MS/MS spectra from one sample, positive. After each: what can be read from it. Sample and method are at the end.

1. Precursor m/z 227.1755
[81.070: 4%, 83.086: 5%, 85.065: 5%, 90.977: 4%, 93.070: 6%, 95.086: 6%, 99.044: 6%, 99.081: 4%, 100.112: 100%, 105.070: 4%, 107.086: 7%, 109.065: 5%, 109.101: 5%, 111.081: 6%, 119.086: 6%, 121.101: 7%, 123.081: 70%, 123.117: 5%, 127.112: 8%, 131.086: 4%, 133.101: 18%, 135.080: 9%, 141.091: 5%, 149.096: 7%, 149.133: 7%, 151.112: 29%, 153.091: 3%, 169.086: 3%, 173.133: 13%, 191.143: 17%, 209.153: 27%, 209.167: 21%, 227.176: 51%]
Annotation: Composition C12H23N2O2+; not identified further. Estimated probability 0.93. Retention time: 7.4 min.

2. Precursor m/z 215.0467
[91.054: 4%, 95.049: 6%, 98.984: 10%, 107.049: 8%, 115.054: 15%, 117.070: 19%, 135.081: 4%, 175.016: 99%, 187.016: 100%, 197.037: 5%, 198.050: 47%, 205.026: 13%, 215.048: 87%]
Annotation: Likely formula C9H11O4P ([M+H]+, ion C9H12O4P+). Estimated probability 0.90. Retention time: 7.5 min.

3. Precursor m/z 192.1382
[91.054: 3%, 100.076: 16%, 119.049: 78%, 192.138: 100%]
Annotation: Best structure, with high confidence: DEET, CCN(CC)C(=O)c1cccc(C)c1 (C12H17NO, [M+H]+). Estimated probability 0.94. Retention time: 7.5 min.
Structure candidates for C12H17NO [M+H]+, most likely first: DEET, CCN(CC)C(=O)c1cccc(C)c1 0.94; other 0.06

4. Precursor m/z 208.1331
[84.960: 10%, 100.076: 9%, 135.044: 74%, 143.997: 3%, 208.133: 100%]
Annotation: Composition C12H18NO2+; not identified further. Class: Benzene and substituted derivatives. Estimated probability 1.00. Retention time: 7.5 min.

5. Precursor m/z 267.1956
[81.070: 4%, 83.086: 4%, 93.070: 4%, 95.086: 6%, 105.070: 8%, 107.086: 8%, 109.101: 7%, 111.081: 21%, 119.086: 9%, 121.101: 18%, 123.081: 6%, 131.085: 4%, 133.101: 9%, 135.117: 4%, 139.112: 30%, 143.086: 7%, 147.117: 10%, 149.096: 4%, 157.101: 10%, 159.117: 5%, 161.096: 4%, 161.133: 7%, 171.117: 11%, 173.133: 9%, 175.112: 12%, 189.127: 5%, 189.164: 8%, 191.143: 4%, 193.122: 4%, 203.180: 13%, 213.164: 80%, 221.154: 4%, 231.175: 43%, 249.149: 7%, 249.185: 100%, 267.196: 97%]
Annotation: Likely formula C16H26O3 ([M+H]+, ion C16H27O3+). Estimated probability 0.95. Retention time: 7.6 min.

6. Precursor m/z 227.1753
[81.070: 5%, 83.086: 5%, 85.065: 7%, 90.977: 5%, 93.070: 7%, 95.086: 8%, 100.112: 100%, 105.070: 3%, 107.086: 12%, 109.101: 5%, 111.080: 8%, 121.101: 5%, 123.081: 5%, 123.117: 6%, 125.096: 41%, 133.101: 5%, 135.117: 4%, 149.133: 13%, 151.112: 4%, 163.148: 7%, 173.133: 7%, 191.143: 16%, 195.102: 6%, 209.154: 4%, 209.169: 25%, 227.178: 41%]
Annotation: Peaks explained: 149.133 C11H17+, 125.096 C8H13O+, 111.080 C7H11O+, 107.086 C8H11+, 100.112 C6H14N+, 95.086 C7H11+. Composition C12H23N2O2+; not identified further. Estimated probability 0.91. Retention time: 7.7 min.

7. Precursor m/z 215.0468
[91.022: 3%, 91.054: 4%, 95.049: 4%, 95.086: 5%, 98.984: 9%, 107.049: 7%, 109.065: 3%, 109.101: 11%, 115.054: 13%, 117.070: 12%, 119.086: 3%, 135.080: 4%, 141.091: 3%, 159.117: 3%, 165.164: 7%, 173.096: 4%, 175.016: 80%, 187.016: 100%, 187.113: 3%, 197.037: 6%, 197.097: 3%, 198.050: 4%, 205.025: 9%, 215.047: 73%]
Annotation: Composition C9H12O4P+; not identified further. Estimated probability 0.97. Retention time: 7.7 min.

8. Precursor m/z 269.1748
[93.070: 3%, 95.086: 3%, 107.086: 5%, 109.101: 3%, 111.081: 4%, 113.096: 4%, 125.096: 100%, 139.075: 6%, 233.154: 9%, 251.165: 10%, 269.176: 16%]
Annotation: Likely formula C15H24O4 ([M+H]+, ion C15H25O4+). Estimated probability 0.85. Retention time: 7.7 min.

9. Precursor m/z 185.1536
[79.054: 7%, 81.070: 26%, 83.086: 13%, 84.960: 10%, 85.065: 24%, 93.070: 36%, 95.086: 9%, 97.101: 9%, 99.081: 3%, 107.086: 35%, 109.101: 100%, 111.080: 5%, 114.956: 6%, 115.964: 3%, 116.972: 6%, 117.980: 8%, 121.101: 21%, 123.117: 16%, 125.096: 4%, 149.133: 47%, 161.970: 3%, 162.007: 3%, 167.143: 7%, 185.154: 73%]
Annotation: Likely formula C11H20O2 ([M+H]+, ion C11H21O2+). Estimated probability 0.91. Retention time: 7.7 min.

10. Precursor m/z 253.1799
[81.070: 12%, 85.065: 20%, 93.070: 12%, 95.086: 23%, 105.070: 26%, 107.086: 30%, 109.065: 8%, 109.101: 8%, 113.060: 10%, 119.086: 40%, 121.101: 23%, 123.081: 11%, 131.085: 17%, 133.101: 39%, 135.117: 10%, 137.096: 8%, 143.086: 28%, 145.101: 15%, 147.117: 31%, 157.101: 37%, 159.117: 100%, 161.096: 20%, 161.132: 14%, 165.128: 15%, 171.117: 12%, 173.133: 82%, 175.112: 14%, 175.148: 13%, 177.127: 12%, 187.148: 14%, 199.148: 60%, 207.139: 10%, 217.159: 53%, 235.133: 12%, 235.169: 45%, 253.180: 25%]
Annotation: Likely formula C15H24O3 ([M+H]+, ion C15H25O3+). Estimated probability 0.84. Retention time: 7.7 min.

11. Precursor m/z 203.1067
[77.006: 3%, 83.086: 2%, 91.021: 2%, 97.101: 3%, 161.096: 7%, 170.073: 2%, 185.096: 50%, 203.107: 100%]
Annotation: Composition C13H15O2+; not identified further. Estimated probability 1.00. Retention time: 7.8 min.

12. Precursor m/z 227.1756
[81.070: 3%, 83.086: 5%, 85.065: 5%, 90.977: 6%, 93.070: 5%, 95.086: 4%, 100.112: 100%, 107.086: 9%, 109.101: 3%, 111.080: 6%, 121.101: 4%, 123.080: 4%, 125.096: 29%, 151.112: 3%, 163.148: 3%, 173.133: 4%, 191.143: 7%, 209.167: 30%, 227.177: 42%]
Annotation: Fragment formulas: 125.096 C8H13O+, 111.080 C7H11O+, 107.086 C8H11+, 100.112 C6H14N+, 93.070 C7H9+, 85.065 C5H9O+. Composition C12H23N2O2+; not identified further. Estimated probability 0.91. Retention time: 7.8 min.

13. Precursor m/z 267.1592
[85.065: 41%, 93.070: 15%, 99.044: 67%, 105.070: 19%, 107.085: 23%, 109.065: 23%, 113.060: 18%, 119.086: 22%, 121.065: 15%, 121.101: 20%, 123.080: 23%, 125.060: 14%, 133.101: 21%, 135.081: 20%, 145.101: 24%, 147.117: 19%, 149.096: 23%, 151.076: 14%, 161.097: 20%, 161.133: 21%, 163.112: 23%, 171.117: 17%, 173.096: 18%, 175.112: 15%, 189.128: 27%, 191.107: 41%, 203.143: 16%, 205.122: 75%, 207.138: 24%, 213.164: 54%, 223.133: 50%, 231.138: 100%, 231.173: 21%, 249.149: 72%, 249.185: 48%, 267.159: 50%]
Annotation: Composition C15H23O4+; not identified further. Estimated probability 1.00. Retention time: 7.9 min.

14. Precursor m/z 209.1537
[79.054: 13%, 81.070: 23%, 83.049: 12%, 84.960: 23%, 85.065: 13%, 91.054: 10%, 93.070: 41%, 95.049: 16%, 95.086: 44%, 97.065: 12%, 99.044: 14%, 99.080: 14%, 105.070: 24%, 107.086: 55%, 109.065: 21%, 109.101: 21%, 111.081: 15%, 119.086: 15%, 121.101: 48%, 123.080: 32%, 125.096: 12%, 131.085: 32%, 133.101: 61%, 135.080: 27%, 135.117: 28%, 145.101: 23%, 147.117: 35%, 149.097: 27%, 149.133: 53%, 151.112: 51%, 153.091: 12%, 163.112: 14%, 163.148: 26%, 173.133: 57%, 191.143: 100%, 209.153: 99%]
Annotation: Peaks explained: 191.143 C13H19O+, 133.101 C10H13+. Composition C13H21O2+; not identified further. Estimated probability 1.00. Retention time: 7.9 min.

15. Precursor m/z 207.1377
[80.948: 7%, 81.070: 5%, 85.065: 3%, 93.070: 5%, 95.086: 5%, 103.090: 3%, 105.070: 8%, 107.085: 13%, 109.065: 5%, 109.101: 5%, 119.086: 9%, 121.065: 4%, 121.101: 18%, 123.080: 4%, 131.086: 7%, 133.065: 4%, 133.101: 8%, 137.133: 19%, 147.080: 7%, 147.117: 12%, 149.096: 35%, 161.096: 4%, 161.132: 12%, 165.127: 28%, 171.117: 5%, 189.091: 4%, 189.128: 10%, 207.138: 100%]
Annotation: Composition C13H19O2+; not identified further. Estimated probability 1.00. Retention time: 7.9 min.

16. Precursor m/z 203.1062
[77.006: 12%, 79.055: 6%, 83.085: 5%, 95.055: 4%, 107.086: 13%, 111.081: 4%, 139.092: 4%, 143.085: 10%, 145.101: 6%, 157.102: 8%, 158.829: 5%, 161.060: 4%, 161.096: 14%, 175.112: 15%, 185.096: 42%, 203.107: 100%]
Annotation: Assigned ions: 185.096 C13H13O+, 175.112 C12H15O+. Best ion formula, uncertain: C13H15O2+. Estimated probability 0.79. Retention time: 7.9 min.

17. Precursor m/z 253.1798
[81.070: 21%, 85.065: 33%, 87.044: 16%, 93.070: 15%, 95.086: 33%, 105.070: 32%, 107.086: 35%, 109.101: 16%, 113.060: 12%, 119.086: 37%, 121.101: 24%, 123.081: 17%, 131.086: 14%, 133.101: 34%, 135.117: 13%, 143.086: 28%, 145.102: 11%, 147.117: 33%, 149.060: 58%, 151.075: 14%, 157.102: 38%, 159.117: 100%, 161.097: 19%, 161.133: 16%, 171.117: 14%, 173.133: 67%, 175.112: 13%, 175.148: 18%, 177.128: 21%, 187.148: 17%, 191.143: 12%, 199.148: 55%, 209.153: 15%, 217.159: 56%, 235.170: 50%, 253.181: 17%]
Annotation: Fragment formulas: 217.159 C15H21O+, 199.148 C15H19+, 173.133 C13H17+, 159.117 C12H15+. Likely formula C15H24O3 ([M+H]+, ion C15H25O3+). Estimated probability 0.82. Retention time: 8.2 min.

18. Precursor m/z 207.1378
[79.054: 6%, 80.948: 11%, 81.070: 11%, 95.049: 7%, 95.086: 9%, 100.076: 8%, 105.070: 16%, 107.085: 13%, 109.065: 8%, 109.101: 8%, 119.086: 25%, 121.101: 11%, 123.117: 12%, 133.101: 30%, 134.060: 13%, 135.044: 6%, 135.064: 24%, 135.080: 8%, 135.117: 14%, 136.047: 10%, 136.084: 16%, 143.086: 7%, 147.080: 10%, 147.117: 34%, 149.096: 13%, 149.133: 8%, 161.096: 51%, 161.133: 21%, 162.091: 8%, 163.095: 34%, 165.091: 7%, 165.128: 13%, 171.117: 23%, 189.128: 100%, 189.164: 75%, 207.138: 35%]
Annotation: Composition C13H19O2+; not identified further. Estimated probability 1.00. Retention time: 8.2 min.

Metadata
Source given for the study: environmental samples
Instrument: Q Exactive
Sample: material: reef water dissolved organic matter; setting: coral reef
Project: Moorea2021 Diel PearlJam Recharge
